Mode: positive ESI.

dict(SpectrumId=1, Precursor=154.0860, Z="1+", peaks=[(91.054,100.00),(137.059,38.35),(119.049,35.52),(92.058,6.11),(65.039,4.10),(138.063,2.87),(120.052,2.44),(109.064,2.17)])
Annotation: [M+H]+, C8H11NO2, NCCc1ccc(O)c(O)c1, Dopamine [level 2]. Class: Phenols. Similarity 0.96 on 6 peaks. Retention time: 0.3 min.
Annotated peaks: m/z 137.059 C8H9O2+ loss of NH3; m/z 119.049 C8H7O+ loss of H2O + NH3; m/z 109.064 C7H9O+ loss of CH3NO; m/z 91.054 C7H7+ benzyl/tropylium; m/z 65.039 C5H5+ loss of C3H7NO2

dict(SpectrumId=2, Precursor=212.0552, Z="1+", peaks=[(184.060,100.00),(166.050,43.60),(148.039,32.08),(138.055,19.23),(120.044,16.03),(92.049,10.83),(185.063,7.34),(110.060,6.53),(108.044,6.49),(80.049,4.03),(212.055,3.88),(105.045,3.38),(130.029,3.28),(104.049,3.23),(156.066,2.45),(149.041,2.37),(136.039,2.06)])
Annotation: Ion C9H10NO5+, likely [M+H]+ of C9H9NO5; structure open. (p = 0.98). Retention time: 0.4 min.
Annotated peaks: m/z 212.055 C9H10NO5+ precursor; m/z 184.060 C8H10NO4+ loss of CO; m/z 166.050 C8H8NO3+ loss of CH2O2; m/z 148.039 C8H6NO2+ loss of CH2O2 + H2O; m/z 138.055 C7H8NO2+ loss of C2H2O3; m/z 120.044 C7H6NO+ loss of C2H4O4; m/z 110.060 C6H8NO+ loss of C3H2O4; m/z 108.044 C6H6NO+ loss of C3H4O4; m/z 92.049 C6H6N+ loss of C3H4O5; m/z 80.049 C5H6N+ loss of C4H4O5
Possible structures for C9H9NO5 [M+H]+ (probability): 4-(2-hydroxyethyl)pyridine-2,6-dicarboxylic acid, O=C(O)c1cc(CCO)cc(C(=O)O)n1 (0.23); O=C(O)c1ccc(CC(O)C(=O)O)cn1 (in silico) (0.08); O=C(O)C(=O)C=CC1=CNC(C(=O)O)C1 (0.03); none of these (0.66)

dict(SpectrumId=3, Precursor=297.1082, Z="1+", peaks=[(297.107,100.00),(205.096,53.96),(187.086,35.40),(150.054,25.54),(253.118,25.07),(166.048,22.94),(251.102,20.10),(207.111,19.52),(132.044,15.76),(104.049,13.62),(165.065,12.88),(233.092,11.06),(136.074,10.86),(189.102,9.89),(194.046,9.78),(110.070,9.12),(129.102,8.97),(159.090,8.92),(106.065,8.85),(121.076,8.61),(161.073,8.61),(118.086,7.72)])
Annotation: Ion C13H17N2O6+, likely [M+H]+ of C13H16N2O6; structure open. Likely class: Carboxylic acids and derivatives. (p = 0.94). Retention time: 0.5 min.
Annotated peaks: m/z 297.107 C13H17N2O6+ precursor; m/z 253.118 C12H17N2O4+ loss of CO2; m/z 251.102 C12H15N2O4+ loss of CH2O2; m/z 233.092 C12H13N2O3+ loss of CH2O2 + H2O; m/z 207.111 C11H15N2O2+ loss of C2H2O4; m/z 205.096 C11H13N2O2+ loss of C2H4O4; m/z 189.102 C11H13N2O+ loss of C2H4O5; m/z 187.086 C11H11N2O+ loss of C2H6O5; m/z 165.065 C8H9N2O2+ loss of C5H8O4; m/z 159.090 C10H11N2+ loss of C3H6O6; m/z 150.054 C8H8NO2+ loss of C5H9NO4; m/z 136.074 C8H10NO+ loss of C5H7NO5; m/z 132.044 C8H6NO+ loss of C5H11NO5; m/z 129.102 C6H13N2O+ loss of C7H4O5; m/z 121.076 C7H9N2+ loss of C6H8O6; m/z 118.086 C5H12NO2+ loss of C8H5NO4; m/z 106.065 C7H8N+ loss of C6H9NO6; m/z 104.049 C7H6N+ loss of C6H11NO6
Possible structures for C13H16N2O6 [M+H]+ (probability): O=C(O)CCCN=CC=C1C=C(C(=O)O)NC(C(=O)O)C1 (0.45); O=C(O)CCC(N=CC=C1C=C(C(=O)O)NCC1)C(=O)O (0.14); none of these (0.41)

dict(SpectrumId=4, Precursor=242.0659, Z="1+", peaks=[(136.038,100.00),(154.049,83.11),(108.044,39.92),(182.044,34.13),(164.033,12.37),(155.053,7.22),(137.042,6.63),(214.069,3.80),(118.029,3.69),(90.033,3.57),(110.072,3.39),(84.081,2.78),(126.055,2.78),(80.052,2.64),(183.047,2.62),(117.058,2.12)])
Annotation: Ion C10H12NO6+, likely [M+H]+ of C10H11NO6; structure open. (p = 0.89). Retention time: 0.5 min.
Annotated peaks: m/z 182.044 C8H8NO4+ loss of C2H4O2; m/z 164.033 C8H6NO3+ loss of C2H6O3; m/z 154.049 C7H8NO3+ loss of C3H4O3; m/z 136.038 C7H6NO2+ loss of C3H6O4; m/z 108.044 C6H6NO+ loss of C4H6O5

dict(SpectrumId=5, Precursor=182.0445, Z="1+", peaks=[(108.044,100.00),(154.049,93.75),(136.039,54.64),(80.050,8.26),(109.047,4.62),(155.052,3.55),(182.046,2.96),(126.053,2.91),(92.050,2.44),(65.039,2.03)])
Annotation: Ion formula C8H8NO4+; adduct and structure open. (p = 0.97) Co-elutes with scan 4, which gives this ion as a fragment: possibly formed in the source. Retention time: 0.6 min.
Annotated peaks: m/z 154.049 C7H8NO3+ loss of CO; m/z 136.039 C7H6NO2+ loss of CH2O2; m/z 108.044 C6H6NO+ loss of C2H2O3; m/z 80.050 C5H6N+ loss of C3H2O4

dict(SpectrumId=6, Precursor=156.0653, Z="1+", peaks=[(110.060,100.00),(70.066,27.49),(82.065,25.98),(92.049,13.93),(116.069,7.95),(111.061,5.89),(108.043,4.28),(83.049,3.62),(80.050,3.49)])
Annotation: Ion C7H10NO3+, likely [M+H]+ of C7H9NO3; structure open. (p = 0.84). Retention time: 0.6 min.
Annotated peaks: m/z 110.060 C6H8NO+ loss of CH2O2; m/z 108.043 C6H6NO+ loss of CH4O2; m/z 92.049 C6H6N+ loss of CH2O2 + H2O; m/z 82.065 C5H8N+ loss of C2H2O3; m/z 70.066 C4H8N+ loss of C3H2O3

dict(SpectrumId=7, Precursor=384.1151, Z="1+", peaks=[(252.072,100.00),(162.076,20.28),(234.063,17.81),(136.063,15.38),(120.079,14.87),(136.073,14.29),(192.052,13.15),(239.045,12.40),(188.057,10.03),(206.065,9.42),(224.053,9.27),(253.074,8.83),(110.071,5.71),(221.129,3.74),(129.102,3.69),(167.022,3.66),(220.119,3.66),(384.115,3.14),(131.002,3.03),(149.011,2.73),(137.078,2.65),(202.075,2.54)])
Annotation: Tentative: S-N6-succinyladenosine (C14H17N5O8, [M+H]+), O=C(O)CC(Nc1ncnc2c1ncn2C1OC(CO)C(O)C1O)C(=O)O, or a close isomer. Compound class: Purine nucleosides. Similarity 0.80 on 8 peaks. Retention time: 0.7 min.
Annotated peaks: m/z 384.115 C14H18N5O8+ precursor; m/z 252.072 C9H10N5O4+ loss of C5H8O4; m/z 234.063 C11H10N2O4+•; m/z 206.065 C7H12NO6+ loss of C7H6N4O2; m/z 192.052 C7H6N5O2+ loss of C7H12O6; m/z 188.057 C8H6N5O+ loss of C6H12O7; m/z 162.076 C6H12NO4+; m/z 136.063 C7H8N2O+•

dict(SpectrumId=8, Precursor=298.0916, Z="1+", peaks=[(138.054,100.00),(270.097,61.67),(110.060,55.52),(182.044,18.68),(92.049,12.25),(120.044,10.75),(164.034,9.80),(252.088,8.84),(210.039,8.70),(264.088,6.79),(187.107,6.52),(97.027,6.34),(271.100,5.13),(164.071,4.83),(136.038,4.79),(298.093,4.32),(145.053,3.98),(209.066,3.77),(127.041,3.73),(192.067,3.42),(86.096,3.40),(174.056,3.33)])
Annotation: Tentative composition C13H16NO7+. (p = 0.85). Retention time: 0.8 min.
Annotated peaks: m/z 298.093 C13H16NO7+ precursor; m/z 270.097 C12H16NO6+ loss of CO; m/z 210.039 C9H8NO5+ loss of C4H8O2; m/z 182.044 C8H8NO4+ loss of C5H8O3; m/z 164.071 C9H10NO2+ loss of C4H6O5; m/z 164.034 C8H6NO3+ loss of C5H10O4; m/z 138.054 C7H8NO2+ loss of C6H8O5; m/z 136.038 C7H6NO2+ loss of C6H10O5; m/z 120.044 C7H6NO+ loss of C6H10O6; m/z 110.060 C6H8NO+ loss of C7H8O6; m/z 97.027 C5H5O2+; m/z 92.049 C6H6N+

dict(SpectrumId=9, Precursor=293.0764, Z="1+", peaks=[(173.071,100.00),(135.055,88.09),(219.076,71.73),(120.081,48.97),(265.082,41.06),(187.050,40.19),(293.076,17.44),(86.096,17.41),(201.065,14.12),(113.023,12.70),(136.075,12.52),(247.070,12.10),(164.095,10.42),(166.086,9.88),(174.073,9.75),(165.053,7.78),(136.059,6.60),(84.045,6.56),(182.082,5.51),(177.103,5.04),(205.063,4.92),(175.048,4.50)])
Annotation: Ion formula C13H13N2O6+; adduct and structure open. Likely class: Carboxylic acids and derivatives. (p = 0.99). Retention time: 1.1 min.
Annotated peaks: m/z 293.076 C13H13N2O6+ precursor; m/z 247.070 C12H11N2O4+ loss of CH2O2; m/z 219.076 C11H11N2O3+ loss of C2H2O3; m/z 201.065 C11H9N2O2+ loss of C2H4O4; m/z 187.050 C10H7N2O2+ loss of C3H6O4; m/z 173.071 C10H9N2O+ loss of C3H4O5; m/z 136.075 C8H10NO+ loss of C5H3NO5; m/z 135.055 C7H7N2O+ loss of C6H6O5; m/z 120.081 C8H10N+ loss of C5H3NO6; m/z 113.023 C5H5O3+ loss of C8H8N2O3

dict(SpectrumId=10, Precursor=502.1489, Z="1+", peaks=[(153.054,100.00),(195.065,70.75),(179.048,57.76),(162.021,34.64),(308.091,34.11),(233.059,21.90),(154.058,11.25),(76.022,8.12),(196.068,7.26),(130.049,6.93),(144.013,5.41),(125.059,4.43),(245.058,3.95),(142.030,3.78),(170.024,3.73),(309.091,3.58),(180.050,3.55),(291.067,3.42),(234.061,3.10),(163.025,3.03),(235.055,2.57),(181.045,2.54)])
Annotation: Ion C20H28N3O10S+, likely [M+H]+ of C20H27N3O10S; structure open. Likely class: Carboxylic acids and derivatives. (p = 0.97). Retention time: 1.2 min.
Annotated peaks: m/z 195.065 C10H11O4+; m/z 162.021 C5H8NO3S+; m/z 153.054 C8H9O3+; m/z 144.013 CH6NO7+; m/z 130.049 C5H8NO3+; m/z 125.059 C7H9O2+; m/z 76.022 C2H6NS+

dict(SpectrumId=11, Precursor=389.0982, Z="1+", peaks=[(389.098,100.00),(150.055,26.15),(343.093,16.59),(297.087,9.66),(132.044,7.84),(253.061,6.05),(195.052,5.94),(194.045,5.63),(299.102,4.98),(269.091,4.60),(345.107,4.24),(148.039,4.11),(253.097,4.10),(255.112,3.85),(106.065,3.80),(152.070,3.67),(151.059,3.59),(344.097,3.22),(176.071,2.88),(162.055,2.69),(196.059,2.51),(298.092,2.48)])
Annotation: Ion C18H17N2O8+, likely [M+H]+ of C18H16N2O8; structure open. (p = 0.98). Retention time: 1.2 min.
Annotated peaks: m/z 389.098 C18H17N2O8+ precursor; m/z 345.107 C17H17N2O6+ loss of CO2; m/z 343.093 C17H15N2O6+ loss of CH2O2; m/z 299.102 C16H15N2O4+ loss of C2H2O4; m/z 297.087 C16H13N2O4+ loss of C2H4O4; m/z 269.091 C15H13N2O3+ loss of C3H4O5; m/z 255.112 C15H15N2O2+ loss of C3H2O6; m/z 253.097 C15H13N2O2+ loss of C3H4O6; m/z 253.061 C14H9N2O3+ loss of C4H8O5; m/z 196.059 C9H10NO4+ loss of C9H7NO4; m/z 195.052 C9H9NO4+•; m/z 194.045 C9H8NO4+ loss of C9H9NO4; m/z 176.071 C10H10NO2+; m/z 162.055 C9H8NO2+; m/z 152.070 C8H10NO2+; m/z 150.055 C8H8NO2+; m/z 148.039 C8H6NO2+; m/z 132.044 C8H6NO+; m/z 106.065 C7H8N+
Possible structures for C18H16N2O8 [M+H]+ (probability): Betanidin, O=C(O)C1=NC(C(=O)O)CC(C=CN2c3cc(O)c(O)cc3CC2C(=O)O)=C1 (0.30); none of these (0.70)

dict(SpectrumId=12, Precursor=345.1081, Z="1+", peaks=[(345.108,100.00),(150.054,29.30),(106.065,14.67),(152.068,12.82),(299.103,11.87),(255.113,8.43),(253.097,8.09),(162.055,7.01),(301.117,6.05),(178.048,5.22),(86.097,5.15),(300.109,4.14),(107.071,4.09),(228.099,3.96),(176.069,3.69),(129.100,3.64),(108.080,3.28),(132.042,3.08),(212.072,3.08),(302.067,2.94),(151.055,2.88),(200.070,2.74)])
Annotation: Ion formula C17H17N2O6+; adduct and structure open. (p = 0.96). Retention time: 1.6 min.
Annotated peaks: m/z 345.108 C17H17N2O6+ precursor; m/z 301.117 C16H17N2O4+ loss of CO2; m/z 300.109 C16H16N2O4+•; m/z 299.103 C16H15N2O4+ loss of CH2O2; m/z 253.097 C15H13N2O2+ loss of C2H4O4; m/z 200.070 C12H10NO2+ loss of C5H7NO4; m/z 178.048 C9H8NO3+ loss of C8H9NO3; m/z 162.055 C9H8NO2+ loss of C8H9NO4; m/z 150.054 C8H8NO2+ loss of C9H9NO4; m/z 108.080 C7H10N+; m/z 106.065 C7H8N+
Possible structures for C17H16N2O6 [M+H]+ (probability): O=C(O)C1CC(C=CN2c3cc(O)c(O)cc3CC2C(=O)O)=CC=N1 (0.10); O=C1C=C2CCN(C=CC3=CC(=C(O)O)NC(C(=O)O)C3)C2=CC1=O (in silico) (0.03); none of these (0.87)

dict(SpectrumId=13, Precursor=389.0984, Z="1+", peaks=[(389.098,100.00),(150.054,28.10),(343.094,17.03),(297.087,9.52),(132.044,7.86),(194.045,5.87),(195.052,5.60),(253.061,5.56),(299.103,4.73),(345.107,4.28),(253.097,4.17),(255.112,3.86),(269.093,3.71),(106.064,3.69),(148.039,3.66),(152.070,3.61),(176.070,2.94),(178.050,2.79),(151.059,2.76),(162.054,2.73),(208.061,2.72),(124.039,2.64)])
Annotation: Ion C18H17N2O8+, likely [M+H]+ of C18H16N2O8; structure open. (p = 0.98). Retention time: 1.9 min.
Annotated peaks: m/z 389.098 C18H17N2O8+ precursor; m/z 345.107 C17H17N2O6+ loss of CO2; m/z 297.087 C16H13N2O4+ loss of C2H4O4; m/z 255.112 C15H15N2O2+ loss of C3H2O6; m/z 253.097 C15H13N2O2+ loss of C3H4O6; m/z 208.061 C10H10NO4+ loss of C8H7NO4; m/z 195.052 C9H9NO4+•; m/z 176.070 C10H10NO2+; m/z 162.054 C9H8NO2+; m/z 152.070 C8H10NO2+; m/z 150.054 C8H8NO2+; m/z 148.039 C8H6NO2+; m/z 132.044 C8H6NO+; m/z 124.039 C6H6NO2+; m/z 106.064 C7H8N+
Possible structures for C18H16N2O8 [M+H]+ (probability): Betanidin, O=C(O)C1=NC(C(=O)O)CC(C=CN2c3cc(O)c(O)cc3CC2C(=O)O)=C1 (0.30); none of these (0.70)

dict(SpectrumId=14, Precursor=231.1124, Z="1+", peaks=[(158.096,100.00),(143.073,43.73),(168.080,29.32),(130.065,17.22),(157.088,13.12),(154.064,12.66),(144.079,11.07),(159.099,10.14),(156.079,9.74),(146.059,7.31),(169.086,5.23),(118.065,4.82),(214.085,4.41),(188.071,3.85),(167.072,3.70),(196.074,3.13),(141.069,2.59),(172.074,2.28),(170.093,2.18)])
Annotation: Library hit: Tetrahydroharman-3-carboxylic acid; C13H14N2O2; [M+H]+; OC(=O)C1Cc2c([nH]c3ccccc23)C(C)N1. Belongs to Alkaloids and derivatives / Harmala alkaloids. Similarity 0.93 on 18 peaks. Retention time: 1.9 min.
Annotated peaks: m/z 214.085 C13H12NO2+ loss of NH3; m/z 196.074 C13H10NO+ loss of H2O + NH3; m/z 188.071 C11H10NO2+ loss of C2H5N; m/z 168.080 C12H10N+ loss of CH5NO2; m/z 158.096 C11H12N+ loss of C2H3NO2; m/z 157.088 C11H11N+•; m/z 156.079 C11H10N+ loss of C2H5NO2; m/z 154.064 C11H8N+ loss of C2H7NO2; m/z 146.059 C9H8NO+ loss of C4H7NO; m/z 143.073 C10H9N+•; m/z 130.065 C9H8N+ indolylmethyl (quinolinium); m/z 118.065 C8H8N+ loss of C5H7NO2

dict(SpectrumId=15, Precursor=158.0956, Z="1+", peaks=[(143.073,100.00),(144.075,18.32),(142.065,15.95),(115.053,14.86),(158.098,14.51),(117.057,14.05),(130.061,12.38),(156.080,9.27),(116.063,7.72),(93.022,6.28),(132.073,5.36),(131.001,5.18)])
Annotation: Ion formula C11H12N+; adduct and structure open. May be an in-source fragment. (p = 1.00). Retention time: 1.9 min.
Annotated peaks: m/z 143.073 C10H9N+•; m/z 142.065 C10H8N+ loss of CH4; m/z 117.057 C8H7N+•; m/z 115.053 C9H7+ loss of C2H5N

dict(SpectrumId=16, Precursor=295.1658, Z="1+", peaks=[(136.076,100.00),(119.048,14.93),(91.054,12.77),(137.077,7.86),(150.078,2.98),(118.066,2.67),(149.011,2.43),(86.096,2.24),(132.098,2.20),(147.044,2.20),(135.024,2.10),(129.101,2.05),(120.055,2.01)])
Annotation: [M+H]+ of C15H22N2O4: H-Tyr-Leu-OH, CC(C)CC(NC(=O)C(N)Cc1ccc(O)cc1)C(=O)O, or an isomer much like it. Likely class: Carboxylic acids and derivatives. (p = 0.95). Retention time: 2.1 min.
Annotated peaks: m/z 136.076 C8H10NO+ loss of C7H13NO3; m/z 119.048 C8H7O+ loss of C7H16N2O3; m/z 91.054 C7H7+
Possible structures for C15H22N2O4 [M+H]+ (probability): H-Tyr-Leu-OH, CC(C)CC(NC(=O)C(N)Cc1ccc(O)cc1)C(=O)O (0.40); H-Tyr-Ile-OH, CCC(C)C(NC(=O)C(N)Cc1ccc(O)cc1)C(=O)O (0.09); none of these (0.51)

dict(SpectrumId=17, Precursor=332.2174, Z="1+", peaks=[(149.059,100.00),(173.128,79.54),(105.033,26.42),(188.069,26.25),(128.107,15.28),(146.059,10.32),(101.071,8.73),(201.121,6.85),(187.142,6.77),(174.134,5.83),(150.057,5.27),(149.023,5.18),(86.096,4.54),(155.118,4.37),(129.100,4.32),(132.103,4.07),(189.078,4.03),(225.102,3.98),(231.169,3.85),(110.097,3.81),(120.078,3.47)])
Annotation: Ion C15H30N3O5+, likely [M+H]+ of C15H29N3O5; structure open. (p = 0.95). Retention time: 2.6 min.
Annotated peaks: m/z 173.128 C8H17N2O2+ loss of C7H13NO3; m/z 155.118 C8H15N2O+ loss of C7H15NO4; m/z 149.059 C9H9O2+ loss of C6H21N3O3; m/z 149.023 C8H5O3+ loss of C7H25N3O2; m/z 146.059 C9H8NO+ loss of C6H22N2O4; m/z 128.107 C7H14NO+; m/z 105.033 C7H5O+; m/z 101.071 C4H9N2O+; m/z 86.096 C5H12N+
Possible structures for C15H29N3O5 [M+H]+ (probability): Thr-Val-Ile, CCC(C)C(NC(=O)C(NC(=O)C(N)C(C)O)C(C)C)C(=O)O (0.09); Thr-Val-Leu, CC(C)CC(NC(=O)C(NC(=O)C(N)C(C)O)C(C)C)C(=O)O (0.04); none of these (0.87)

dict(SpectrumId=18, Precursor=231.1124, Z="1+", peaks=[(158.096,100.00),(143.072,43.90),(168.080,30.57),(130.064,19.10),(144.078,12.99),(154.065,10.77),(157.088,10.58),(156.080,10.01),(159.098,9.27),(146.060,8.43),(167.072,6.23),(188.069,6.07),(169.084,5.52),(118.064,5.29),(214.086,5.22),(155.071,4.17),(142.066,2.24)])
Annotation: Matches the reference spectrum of Tetrahydroharman-3-carboxylic acid. Formula C13H14N2O2, ion [M+H]+, structure C1(C)NC(C(=O)O)Cc2c1[nH]c1ccccc21. Class: Alkaloids and derivatives > Harmala alkaloids. Retention time: 2.7 min.
Annotated peaks: m/z 214.086 C13H12NO2+ loss of NH3; m/z 188.069 C11H10NO2+ loss of C2H5N; m/z 168.080 C12H10N+ loss of CH5NO2; m/z 158.096 C11H12N+ loss of C2H3NO2; m/z 157.088 C11H11N+•; m/z 156.080 C11H10N+ loss of C2H5NO2; m/z 154.065 C11H8N+ loss of C2H7NO2; m/z 146.060 C9H8NO+ loss of C4H7NO; m/z 143.072 C10H9N+•; m/z 130.064 C9H8N+ indolylmethyl (quinolinium); m/z 118.064 C8H8N+ loss of C5H7NO2

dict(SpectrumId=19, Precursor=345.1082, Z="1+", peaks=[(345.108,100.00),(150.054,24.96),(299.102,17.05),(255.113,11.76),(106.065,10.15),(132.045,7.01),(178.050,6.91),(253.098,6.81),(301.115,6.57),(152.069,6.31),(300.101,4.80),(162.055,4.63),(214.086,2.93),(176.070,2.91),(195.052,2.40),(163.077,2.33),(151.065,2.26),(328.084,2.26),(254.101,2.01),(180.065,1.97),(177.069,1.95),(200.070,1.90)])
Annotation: Ion formula C17H17N2O6+; adduct and structure open. (p = 0.96). Retention time: 2.7 min.
Annotated peaks: m/z 345.108 C17H17N2O6+ precursor; m/z 299.102 C16H15N2O4+ loss of CH2O2; m/z 255.113 C15H15N2O2+ loss of C2H2O4; m/z 214.086 C13H12NO2+ loss of C4H5NO4; m/z 200.070 C12H10NO2+ loss of C5H7NO4; m/z 180.065 C9H10NO3+ loss of C8H7NO3; m/z 178.050 C9H8NO3+ loss of C8H9NO3; m/z 177.069 C14H9+ loss of C3H8N2O6; m/z 176.070 C10H10NO2+ loss of C7H7NO4; m/z 162.055 C9H8NO2+ loss of C8H9NO4; m/z 150.054 C8H8NO2+ loss of C9H9NO4; m/z 132.045 C8H6NO+; m/z 106.065 C7H8N+
Possible structures for C17H16N2O6 [M+H]+ (probability): O=C(O)C1CC(C=CN2c3cc(O)c(O)cc3CC2C(=O)O)=CC=N1 (0.07); O=C1C=C2CCN(C=CC3=CC(=C(O)O)NC(C(=O)O)C3)C2=CC1=O (in silico) (0.03); none of these (0.90)

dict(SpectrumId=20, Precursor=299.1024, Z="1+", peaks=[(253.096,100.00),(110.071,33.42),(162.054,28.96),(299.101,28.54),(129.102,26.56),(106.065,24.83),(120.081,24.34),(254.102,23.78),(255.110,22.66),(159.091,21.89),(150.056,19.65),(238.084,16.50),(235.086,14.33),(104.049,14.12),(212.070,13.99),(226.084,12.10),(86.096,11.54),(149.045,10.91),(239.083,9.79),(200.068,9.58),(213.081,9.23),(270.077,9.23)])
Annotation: Ion C16H15N2O4+, likely [M+H]+ of C16H14N2O4; structure open. (p = 0.94). Retention time: 3.3 min.
Annotated peaks: m/z 299.101 C16H15N2O4+ precursor; m/z 253.096 C15H13N2O2+ loss of CH2O2; m/z 235.086 C15H11N2O+ loss of CH2O2 + H2O; m/z 212.070 C13H10NO2+ loss of C3H5NO2; m/z 162.054 C9H8NO2+ loss of C7H7NO2; m/z 159.091 C10H11N2+ loss of C6H4O4; m/z 120.081 C8H10N+ loss of C8H5NO4; m/z 106.065 C7H8N+ loss of C9H7NO4; m/z 104.049 C7H6N+ loss of C9H9NO4
Possible structures for C16H14N2O4 [M+H]+ (probability): O=C(O)C1CC(C=Cn2ccc3cc(O)c(O)cc32)=CC=N1 (in silico) (0.18); none of these (0.82)

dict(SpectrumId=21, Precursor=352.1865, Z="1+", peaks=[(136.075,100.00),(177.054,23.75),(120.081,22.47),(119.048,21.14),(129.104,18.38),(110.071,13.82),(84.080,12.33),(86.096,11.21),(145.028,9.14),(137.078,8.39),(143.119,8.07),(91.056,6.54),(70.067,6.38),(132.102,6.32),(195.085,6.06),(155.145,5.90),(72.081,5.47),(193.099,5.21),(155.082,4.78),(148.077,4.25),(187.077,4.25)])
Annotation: Ion C17H26N3O5+, likely [M+H]+ of C17H25N3O5; structure open. (p = 0.94). Retention time: 3.3 min.
Annotated peaks: m/z 177.054 C10H9O3+ loss of C7H17N3O2; m/z 145.028 C9H5O2+; m/z 136.075 C8H10NO+; m/z 132.102 C6H14NO2+; m/z 120.081 C8H10N+; m/z 119.048 C8H7O+; m/z 110.071 C5H8N3+; m/z 86.096 C5H12N+; m/z 84.080 C5H10N+; m/z 72.081 C4H10N+
Possible structures for C17H25N3O5 [M+H]+ (probability): Gly-Tyr-Leu, CC(C)CC(NC(=O)C(Cc1ccc(O)cc1)NC(=O)CN)C(=O)O (0.07); Gly-Leu-Tyr, CC(C)CC(NC(=O)CN)C(=O)NC(Cc1ccc(O)cc1)C(=O)O (0.04); none of these (0.89)

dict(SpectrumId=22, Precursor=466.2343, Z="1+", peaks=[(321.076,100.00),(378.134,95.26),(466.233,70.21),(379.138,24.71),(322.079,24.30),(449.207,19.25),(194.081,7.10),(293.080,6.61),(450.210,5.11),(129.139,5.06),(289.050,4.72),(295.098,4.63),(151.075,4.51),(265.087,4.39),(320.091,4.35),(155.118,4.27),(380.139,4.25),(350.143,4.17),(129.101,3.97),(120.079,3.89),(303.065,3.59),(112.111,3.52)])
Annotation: Ion C26H32N3O5+, likely [M+H]+ of C26H31N3O5; structure open. (p = 0.95). Retention time: 3.4 min.
Annotated peaks: m/z 466.233 C26H32N3O5+ precursor; m/z 449.207 C26H29N2O5+ loss of NH3; m/z 378.134 C22H20NO5+ loss of C4H12N2; m/z 321.076 C19H13O5+ loss of C7H19N3; m/z 320.091 C19H14NO4+ loss of C7H18N2O; m/z 293.080 C18H13O4+ loss of C8H19N3O; m/z 194.081 C10H12NO3+; m/z 155.118 C8H15N2O+; m/z 151.075 C9H11O2+; m/z 129.139 C7H17N2+
Possible structures for C26H31N3O5 [M+H]+ (probability): COc1cc2ccc1Oc1cc(ccc1O)C=CC(=O)NCCCCNCCCNC(=O)C=C2 (0.18); COc1cc2ccc1C=CC(=O)NCCCCNCCCNC(=O)C=Cc1ccc(O)c(c1)O2 (0.16); none of these (0.66)

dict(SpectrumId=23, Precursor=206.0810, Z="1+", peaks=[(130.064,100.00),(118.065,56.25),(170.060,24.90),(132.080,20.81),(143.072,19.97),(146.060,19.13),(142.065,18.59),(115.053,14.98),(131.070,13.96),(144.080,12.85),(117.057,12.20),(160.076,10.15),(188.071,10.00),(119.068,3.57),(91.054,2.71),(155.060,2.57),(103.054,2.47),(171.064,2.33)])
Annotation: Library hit: Indolelactic acid; C11H11NO3; [M+H]+; O=C(O)C(O)Cc1c[nH]c2ccccc12. Class: Organoheterocyclic compounds / Indoles and derivatives. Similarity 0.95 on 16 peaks. Retention time: 3.5 min.
Annotated peaks: m/z 188.071 C11H10NO2+ loss of H2O; m/z 170.060 C11H8NO+ loss of 2 H2O; m/z 160.076 C10H10NO+ loss of CH2O2; m/z 146.060 C9H8NO+ loss of C2H4O2; m/z 144.080 C10H10N+ loss of CH2O3; m/z 143.072 C10H9N+•; m/z 142.065 C10H8N+ loss of CH2O2 + H2O; m/z 132.080 C9H10N+ loss of C2H2O3; m/z 130.064 C9H8N+ indolylmethyl (quinolinium); m/z 118.065 C8H8N+ loss of C3H4O3; m/z 117.057 C8H7N+•; m/z 115.053 C9H7+ loss of C2H5NO3; m/z 103.054 C8H7+ loss of C3H5NO3; m/z 91.054 C7H7+ loss of C4H5NO3

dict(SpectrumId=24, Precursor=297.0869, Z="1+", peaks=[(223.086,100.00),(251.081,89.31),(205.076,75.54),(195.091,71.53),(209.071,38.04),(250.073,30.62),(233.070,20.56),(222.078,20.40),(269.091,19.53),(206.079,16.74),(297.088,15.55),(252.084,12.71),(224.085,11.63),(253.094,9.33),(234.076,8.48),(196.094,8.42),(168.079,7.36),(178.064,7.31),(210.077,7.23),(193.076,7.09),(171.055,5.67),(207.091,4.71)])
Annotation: Ion C16H13N2O4+, likely [M+H]+ of C16H12N2O4; structure open. (p = 0.97). Retention time: 3.5 min.
Annotated peaks: m/z 297.088 C16H13N2O4+ precursor; m/z 269.091 C15H13N2O3+ loss of CO; m/z 251.081 C15H11N2O2+ loss of CH2O2; m/z 250.073 C15H10N2O2+•; m/z 233.070 C15H9N2O+ loss of CH2O2 + H2O; m/z 223.086 C14H11N2O+ loss of C2H2O3; m/z 222.078 C14H10N2O+•; m/z 209.071 C13H9N2O+ loss of C3H4O3; m/z 207.091 C14H11N2+ loss of C2H2O4; m/z 205.076 C14H9N2+ loss of C2H4O4; m/z 195.091 C13H11N2+ loss of C3H2O4; m/z 193.076 C13H9N2+ loss of C3H4O4; m/z 178.064 C13H8N+ loss of C3H5NO4; m/z 171.055 C10H7N2O+ loss of C6H6O3
Possible structures for C16H12N2O4 [M+H]+ (probability): O=COC=Cc1ccnc(-c2cc(C=CC(=O)O)ccn2)c1 (0.06); 7-(5,6-dihydroxy-1H-indol-2-yl)-1H-indole-5,6-diol, Oc1cc2cc(-c3c(O)c(O)cc4cc[nH]c34)[nH]c2cc1O (0.05); 4-(5,6-dihydroxy-1H-indol-2-yl)-1H-indole-5,6-diol, Oc1cc2cc(-c3c(O)c(O)cc4[nH]ccc34)[nH]c2cc1O (0.04); O=C(O)c1cc(C=Cn2ccc3cc(O)c(O)cc32)ccn1 (in silico) (0.04); 2-(5,6-dihydroxy-1H-indol-2-yl)-1H-indole-5,6-diol, Oc1cc2cc(-c3cc4cc(O)c(O)cc4[nH]3)[nH]c2cc1O (0.03); none of these (0.78)

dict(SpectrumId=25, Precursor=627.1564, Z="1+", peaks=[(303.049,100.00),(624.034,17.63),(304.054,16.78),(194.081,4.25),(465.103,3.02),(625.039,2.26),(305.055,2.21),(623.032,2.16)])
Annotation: Ion formula C27H31O17+; adduct and structure open. Likely class: Flavonoids. (p = 0.99). Retention time: 3.5 min.
Annotated peaks: m/z 303.049 C15H11O7+
Possible structures (probability): Delphinidin 3,5-diglucoside, OCC1OC(Oc2cc3c(OC4OC(CO)C(O)C(O)C4O)cc(O)cc3[o+]c2-c2cc(O)c(O)c(O)c2)C(O)C(O)C1O as [M]+ (0.18); q-Gal-glu, O=c1c(OC2OC(CO)C(O)C(O)C2O)c(-c2ccc(O)c(O)c2)oc2cc(OC3OC(CO)C(O)C(O)C3O)cc(O)c12 as [M+H]+ (0.08); none of these (0.74)

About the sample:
Source given for the study: food metagenome
Instrument: maXis
Material: kvaass
Method: dilution 1x
Study: GFOP - subsets - Qemistree
Keywords: food, global foodomics
